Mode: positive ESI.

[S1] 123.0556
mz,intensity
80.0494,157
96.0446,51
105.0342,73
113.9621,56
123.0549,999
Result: C6H7N2O+; most likely C6H6N2O as [M+H]+. No structure assigned. Eluted at 5.3 min.
Structure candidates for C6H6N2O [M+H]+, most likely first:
- Nicotinamide, NC(=O)c1cccnc1, p=30%
- Isonicotinamide, NC(=O)c1ccncc1, p=24%
- something else, p=46%
Fragment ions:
- 80.0494 C5H6N+ (loss of HNCO)
- 96.0446 C5H6NO+ (loss of HCN)
- 123.0549 C6H7N2O+ (precursor)

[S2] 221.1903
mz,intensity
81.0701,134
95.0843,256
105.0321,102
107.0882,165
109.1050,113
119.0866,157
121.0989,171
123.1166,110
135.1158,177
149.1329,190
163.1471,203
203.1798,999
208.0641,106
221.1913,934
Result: The ion is C15H25O+. Eluted at 2.2 min.
Fragment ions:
- 81.0701 C6H9+
- 119.0866 C9H11+
- 123.1166 C9H15+ (loss of C6H10O)
- 149.1329 C11H17+ (loss of C4H8O)
- 203.1798 C15H23+ (loss of H2O)
- 221.1913 C15H25O+ (precursor)

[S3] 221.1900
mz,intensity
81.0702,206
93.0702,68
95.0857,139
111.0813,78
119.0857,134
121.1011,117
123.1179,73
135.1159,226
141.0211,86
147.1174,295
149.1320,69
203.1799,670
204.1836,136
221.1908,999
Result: The ion is C15H25O+. Eluted at 0.4 min.
Fragment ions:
- 81.0702 C6H9+
- 93.0702 C7H9+
- 95.0857 C7H11+
- 111.0813 C7H11O+
- 119.0857 C9H11+
- 121.1011 C9H13+
- 123.1179 C9H15+ (loss of C6H10O)
- 147.1174 C11H15+ (loss of C4H10O)
- 149.1320 C11H17+ (loss of C4H8O)
- 203.1799 C15H23+ (loss of H2O)
- 221.1908 C15H25O+ (precursor)

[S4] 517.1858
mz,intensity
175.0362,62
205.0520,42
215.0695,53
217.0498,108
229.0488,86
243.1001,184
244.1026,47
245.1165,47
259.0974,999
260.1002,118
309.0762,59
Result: The ion is C30H29O8+. Eluted at 0.7 min.
Fragment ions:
- 215.0695 C13H11O3+
- 217.0498 C12H9O4+
- 229.0488 C13H9O4+
- 245.1165 C15H17O3+
- 259.0974 C15H15O4+
- 309.0762 C18H13O5+

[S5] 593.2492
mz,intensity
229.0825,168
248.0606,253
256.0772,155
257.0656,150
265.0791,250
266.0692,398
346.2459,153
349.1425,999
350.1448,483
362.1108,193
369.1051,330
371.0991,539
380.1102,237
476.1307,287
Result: Formula C33H34F2N2O6 ([M+H]+), rings plus double bonds: 17. No structure assigned. Eluted at 5.7 min.
Fragment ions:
- 257.0656 C15H9F2NO+•
- 265.0791 C13H11F2N2O2+
- 349.1425 C22H21O4+
- 362.1108 C23H16F2O2+•
- 371.0991 C23H13F2N2O+
- 380.1102 C22H16F2NO3+
- 476.1307 C27H20F2NO5+

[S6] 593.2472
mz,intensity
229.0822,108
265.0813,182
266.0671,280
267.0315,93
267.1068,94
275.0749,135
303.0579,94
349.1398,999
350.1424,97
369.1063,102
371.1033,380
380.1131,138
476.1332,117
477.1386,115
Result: Formula C33H34F2N2O6 ([M+H]+), rings plus double bonds: 17. No structure assigned. Eluted at 5.1 min.
Fragment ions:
- 266.0671 C12H12NO6+
- 369.1063 C20H15F2N2O3+
- 380.1131 C21H18NO6+
- 477.1386 C27H21F2NO5+•

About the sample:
Acquired on: maXis 4G
Run type: blank
Method: maXis 4G LC-MS
Study: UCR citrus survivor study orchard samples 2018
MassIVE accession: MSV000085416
